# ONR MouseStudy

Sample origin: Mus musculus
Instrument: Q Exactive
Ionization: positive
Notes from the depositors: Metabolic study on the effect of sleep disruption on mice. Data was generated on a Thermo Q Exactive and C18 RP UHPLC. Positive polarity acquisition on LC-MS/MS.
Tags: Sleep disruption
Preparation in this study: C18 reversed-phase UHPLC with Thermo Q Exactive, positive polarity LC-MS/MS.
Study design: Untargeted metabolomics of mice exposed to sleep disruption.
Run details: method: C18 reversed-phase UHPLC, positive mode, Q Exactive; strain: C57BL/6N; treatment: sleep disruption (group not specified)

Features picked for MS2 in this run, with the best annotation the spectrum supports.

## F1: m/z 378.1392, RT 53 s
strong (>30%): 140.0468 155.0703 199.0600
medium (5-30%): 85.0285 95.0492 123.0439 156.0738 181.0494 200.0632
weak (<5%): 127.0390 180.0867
Glucosyringic acid, COc1cc(C(=O)O)cc(OC)c1OC1OC(CO)C(O)C(O)C1O or a close isomer (C15H20O10, [M+NH4]+). Likely class: Tannins. (p = 0.94).
Possible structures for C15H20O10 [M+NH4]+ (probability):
0.40 Glucosyringic acid, COc1cc(C(=O)O)cc(OC)c1OC1OC(CO)C(O)C(O)C1O
0.12 Benzoic acid + 1O, 2MeO, O-Hex, COc1cc(C(=O)OC2OC(CO)C(O)C(O)C2O)cc(OC)c1O
0.48 something else
Peak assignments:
85.0285 C4H5O2+
95.0492 C6H7O+
123.0439 C7H7O2+
127.0390 C6H7O3+
140.0468 C7H8O3+•
155.0703 C8H11O3+
180.0867 C6H14NO5+ (C9H10O5 lost)
181.0494 C9H9O4+ (C6H15NO6 lost)
199.0600 C9H11O5+ (C6H13NO5 lost)

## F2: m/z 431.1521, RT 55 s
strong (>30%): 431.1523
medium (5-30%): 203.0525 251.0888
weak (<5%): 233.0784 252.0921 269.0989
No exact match. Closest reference: Harpagide, CC1(O)CC(O)C2(O)C=COC(OC3OC(CO)C(O)C(O)C3O)C12 ([M+Na]+ 387.1262), shifted by +44.0262 (+C2H4O). 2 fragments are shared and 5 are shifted. That gives C17H28O11 ([M+Na]+). The link is tentative.
Peak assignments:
203.0525 C6H12NaO6+
233.0784 C11H14NaO4+ (C6H14O7 lost)
251.0888 C11H16NaO5+ (C6H12O6 lost)
269.0989 C11H18NaO6+ (C6H10O5 lost)
431.1523 C17H28NaO11+ (precursor)

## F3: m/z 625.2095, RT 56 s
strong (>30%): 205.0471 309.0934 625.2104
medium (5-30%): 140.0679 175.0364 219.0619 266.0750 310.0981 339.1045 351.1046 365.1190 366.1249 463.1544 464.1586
Likely formula C27H38O15 ([M+Na]+, ion C27H38NaO15+). (p = 0.94).
Possible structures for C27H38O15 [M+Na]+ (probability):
0.20 COc1cc(C(O)C(CO)Oc2c(OC)cc(C(O)C(O)CO)cc2OC)ccc1OC1OC(CO)C(O)C(O)C1O (in silico)
0.80 something else
Peak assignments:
175.0364 C8H8NaO3+
205.0471 C9H10NaO4+
219.0619 C10H12NaO4+
266.0750 C11H15NaO6+•
309.0934 C13H18NaO7+
339.1045 C14H20NaO8+
351.1046 C15H20NaO8+
365.1190 C16H22NaO8+
625.2104 C27H38NaO15+ (precursor)

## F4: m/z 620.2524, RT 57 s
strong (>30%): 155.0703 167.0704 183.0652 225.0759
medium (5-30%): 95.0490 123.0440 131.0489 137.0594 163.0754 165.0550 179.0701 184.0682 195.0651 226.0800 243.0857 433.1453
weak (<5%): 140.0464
Likely formula C27H38O15 ([M+NH4]+, ion C27H42NO15+). (p = 0.99).
Possible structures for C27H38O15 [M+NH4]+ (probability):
0.09 COc1cc(C(O)C(CO)Oc2c(OC)cc(C(O)C(O)CO)cc2OC)ccc1OC1OC(CO)C(O)C(O)C1O (in silico)
0.05 COc1cc(C(OC2OC(CO)C(O)C(O)C2O)C(CO)Oc2c(OC)cc(C(O)C(O)CO)cc2OC)ccc1O (in silico)
0.86 something else
Peak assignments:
95.0490 C6H7O+
123.0440 C7H7O2+
131.0489 C9H7O+
155.0703 C8H11O3+
163.0754 C10H11O2+
165.0550 C9H9O3+
167.0704 C9H11O3+
179.0701 C10H11O3+
183.0652 C9H11O4+
195.0651 C10H11O4+
225.0759 C11H13O5+
243.0857 C11H15O6+

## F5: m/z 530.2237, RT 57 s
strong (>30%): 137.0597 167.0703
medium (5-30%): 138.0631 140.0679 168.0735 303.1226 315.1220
Likely formula C24H32O12 ([M+NH4]+, ion C24H36NO12+). (p = 0.99).
Peak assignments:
167.0703 C9H11O3+
303.1226 C17H19O5+
